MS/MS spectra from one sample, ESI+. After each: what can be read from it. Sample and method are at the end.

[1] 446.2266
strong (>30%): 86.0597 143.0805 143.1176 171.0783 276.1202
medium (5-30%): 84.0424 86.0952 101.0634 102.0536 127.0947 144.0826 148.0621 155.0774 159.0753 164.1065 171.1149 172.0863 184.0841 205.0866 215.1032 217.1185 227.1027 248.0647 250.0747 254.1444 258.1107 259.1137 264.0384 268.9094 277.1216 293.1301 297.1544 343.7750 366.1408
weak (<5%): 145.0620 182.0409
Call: Ion C18H32N5O8+, likely [M+H]+ of C18H31N5O8; structure open. (p = 0.94). tR 103 s.
Assigned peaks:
  366.1408 C15H20N5O6+ loss of C3H12O2
  258.1107 C12H18O6+•
  254.1444 C7H20N5O5+ loss of C11H12O3
  227.1027 C10H15N2O4+
  217.1185 C9H17N2O4+
  215.1032 C9H15N2O4+
  205.0866 C12H13O3+
  182.0409 C3H8N3O6+
  172.0863 C10H10N3+
  171.0783 C10H9N3+•
  164.1065 C10H14NO+
  148.0621 C6H6N5+
  143.1176 C7H15N2O+
  86.0597 C4H8NO+
Chance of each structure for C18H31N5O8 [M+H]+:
  0.07 CC(C)CC(NC(=O)CN)C(=O)N1CC(O)CC1C(=O)NCC(=O)NC(CO)C(=O)O (in silico)
  0.04 CCC(C)C(NC(=O)CN)C(=O)N1CC(O)CC1C(=O)NCC(=O)NC(CO)C(=O)O (in silico)
  0.89 not listed

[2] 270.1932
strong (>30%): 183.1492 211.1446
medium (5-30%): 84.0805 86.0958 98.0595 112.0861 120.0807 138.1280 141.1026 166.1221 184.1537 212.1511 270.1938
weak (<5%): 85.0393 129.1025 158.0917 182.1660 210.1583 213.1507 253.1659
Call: Ion C12H24N5O2+, likely [M+H]+ of C12H23N5O2; structure open. Class: Carboxylic acids and derivatives. (p = 0.96). tR 108 s.
Assigned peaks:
  270.1938 C12H24N5O2+ precursor
  253.1659 C12H21N4O2+ loss of NH3
  212.1511 C9H18N5O+ loss of C3H6O
  211.1446 C11H19N2O2+ loss of CH5N3
  183.1492 C10H19N2O+ loss of C2H5N3O
  166.1221 C10H16NO+ loss of C2H8N4O
  141.1026 C7H13N2O+ loss of C5H11N3O
  138.1280 C9H16N+ loss of C3H8N4O2
  120.0807 C8H10N+ loss of C4H14N4O2
  112.0861 C5H10N3+ loss of C7H14N2O2
  98.0595 C5H8NO+ loss of C7H16N4O
  86.0958 C5H12N+ loss of C7H12N4O2
  85.0393 C3H5N2O+ loss of C9H19N3O
  84.0805 C5H10N+ loss of C7H14N4O2
Chance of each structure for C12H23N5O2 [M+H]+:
  0.44 cyclo(L-Leu-Arg), CC(C)CC1NC(=O)C(CCCNC(=N)N)NC1=O
  0.07 CCC(C)C1NC(=O)C(CCCNC(=N)N)NC1=O (in silico)
  0.49 not listed

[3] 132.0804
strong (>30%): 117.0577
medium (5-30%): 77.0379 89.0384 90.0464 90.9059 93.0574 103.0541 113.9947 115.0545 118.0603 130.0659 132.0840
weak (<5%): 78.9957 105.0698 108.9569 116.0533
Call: Ion formula C9H10N+; adduct and structure open. (p = 1.00). tR 123 s.
Assigned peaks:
  117.0577 C8H7N+•
  115.0545 C9H7+ loss of NH3
  105.0698 C8H9+ loss of HCN
  103.0541 C8H7+ loss of CH3N
  93.0574 C6H7N+•
  89.0384 C7H5+ loss of C2H5N
  77.0379 C6H5+ loss of C3H5N

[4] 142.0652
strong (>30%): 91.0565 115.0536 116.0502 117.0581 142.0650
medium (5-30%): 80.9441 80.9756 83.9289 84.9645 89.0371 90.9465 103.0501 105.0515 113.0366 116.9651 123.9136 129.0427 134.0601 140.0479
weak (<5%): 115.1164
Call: Ion formula C10H8N+; adduct and structure open. (p = 0.99). tR 125 s.
Assigned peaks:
  142.0650 C10H8N+ precursor
  117.0581 C8H7N+•
  116.0502 C8H6N+ loss of C2H2
  115.0536 C9H7+ loss of HCN
Chance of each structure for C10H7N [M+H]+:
  0.04 2-azatricyclo[5.3.1.04,11]undeca-1(10),3,5,7(11),8-pentaene, C1=Cc2c[nH]c3cccc1c23
  0.04 3H-cyclobuta[b]indole, C1=Cc2c1[nH]c1ccccc21
  0.04 11-azatricyclo[6.2.1.02,7]undeca-1(10),2,4,6,8-pentaene, c1ccc2c3ccc([nH]3)c2c1
  0.88 not listed

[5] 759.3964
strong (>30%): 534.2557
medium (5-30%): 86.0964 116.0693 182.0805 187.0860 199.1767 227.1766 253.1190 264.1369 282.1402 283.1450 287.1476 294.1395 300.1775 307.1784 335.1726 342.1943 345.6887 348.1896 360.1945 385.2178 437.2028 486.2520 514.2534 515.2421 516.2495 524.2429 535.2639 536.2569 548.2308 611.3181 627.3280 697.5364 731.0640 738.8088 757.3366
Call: Unknown. tR 190 s.

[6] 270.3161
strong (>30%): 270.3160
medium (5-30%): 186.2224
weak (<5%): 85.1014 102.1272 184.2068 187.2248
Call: Ion formula C18H40N+; adduct and structure open. Class: Organonitrogen compounds. (p = 1.00). tR 324 s.
Assigned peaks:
  270.3160 C18H40N+ precursor
  186.2224 C12H28N+ loss of C6H12
  184.2068 C12H26N+ loss of C6H14
  102.1272 C6H16N+ loss of C12H24
  85.1014 C6H13+ loss of C12H27N

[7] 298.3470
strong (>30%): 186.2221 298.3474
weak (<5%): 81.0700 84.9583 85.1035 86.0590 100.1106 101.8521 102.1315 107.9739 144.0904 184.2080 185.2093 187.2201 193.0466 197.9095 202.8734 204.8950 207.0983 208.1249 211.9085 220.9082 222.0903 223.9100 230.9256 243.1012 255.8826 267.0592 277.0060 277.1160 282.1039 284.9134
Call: Ion formula C20H44N+; adduct and structure open. (p = 0.96). tR 349 s.
Assigned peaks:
  298.3474 C20H44N+ precursor
  186.2221 C12H28N+ loss of C8H16

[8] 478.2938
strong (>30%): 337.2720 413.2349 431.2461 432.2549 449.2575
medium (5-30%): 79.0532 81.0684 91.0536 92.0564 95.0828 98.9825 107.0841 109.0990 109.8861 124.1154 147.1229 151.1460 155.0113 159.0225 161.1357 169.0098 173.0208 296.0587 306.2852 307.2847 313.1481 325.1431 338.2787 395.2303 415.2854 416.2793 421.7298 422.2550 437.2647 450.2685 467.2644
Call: [M+H]+ of LPE 18:2, C23H44NO7P (rule-based lipid annotation). tR 359 s.
Assigned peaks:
  437.2647 C21H42O7P+ loss of C2H3N
  413.2349 C21H36NO5P+•
  337.2720 C21H37O3+ loss of C2H8NO4P
  173.0208 C3H10O6P+
  155.0113 C3H8O5P+
  91.0536 C7H7+

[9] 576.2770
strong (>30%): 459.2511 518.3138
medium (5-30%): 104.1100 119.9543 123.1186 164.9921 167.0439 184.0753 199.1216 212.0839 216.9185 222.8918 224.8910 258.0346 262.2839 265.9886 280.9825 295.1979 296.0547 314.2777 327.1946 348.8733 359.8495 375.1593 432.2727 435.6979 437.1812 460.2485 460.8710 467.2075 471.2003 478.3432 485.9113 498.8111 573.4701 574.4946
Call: Unknown. tR 374 s.

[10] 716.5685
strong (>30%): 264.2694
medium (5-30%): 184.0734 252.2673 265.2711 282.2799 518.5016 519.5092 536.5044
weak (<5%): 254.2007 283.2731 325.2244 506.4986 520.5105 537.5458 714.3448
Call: Ion C40H78NO9+, likely [M+H]+ of C40H77NO9; structure open. (p = 0.90). tR 418 s.
Assigned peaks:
  536.5044 C34H66NO3+ loss of C6H12O6
  282.2799 C18H36NO+
  264.2694 C18H34N+
  252.2673 C17H34N+

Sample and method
Organism or sample type: Enterococcus faecalis
Instrument: maXis
Preparation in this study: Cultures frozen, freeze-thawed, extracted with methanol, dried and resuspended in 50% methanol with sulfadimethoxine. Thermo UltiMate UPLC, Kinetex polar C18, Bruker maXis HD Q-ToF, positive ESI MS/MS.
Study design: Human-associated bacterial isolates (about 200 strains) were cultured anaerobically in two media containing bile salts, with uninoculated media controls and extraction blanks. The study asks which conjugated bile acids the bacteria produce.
Time: 72 h anaerobic incubation
Strain: Enterococcus faecalis ERV103
Medium: fecal culture medium with bile salts
Extract: methanol
Method: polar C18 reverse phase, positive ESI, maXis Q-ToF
Material: bacterial culture
Dataset: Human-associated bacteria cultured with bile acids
Tags: bacteria, cultures, bile acids, anaerobes, LC-MS/MS, metabolomics
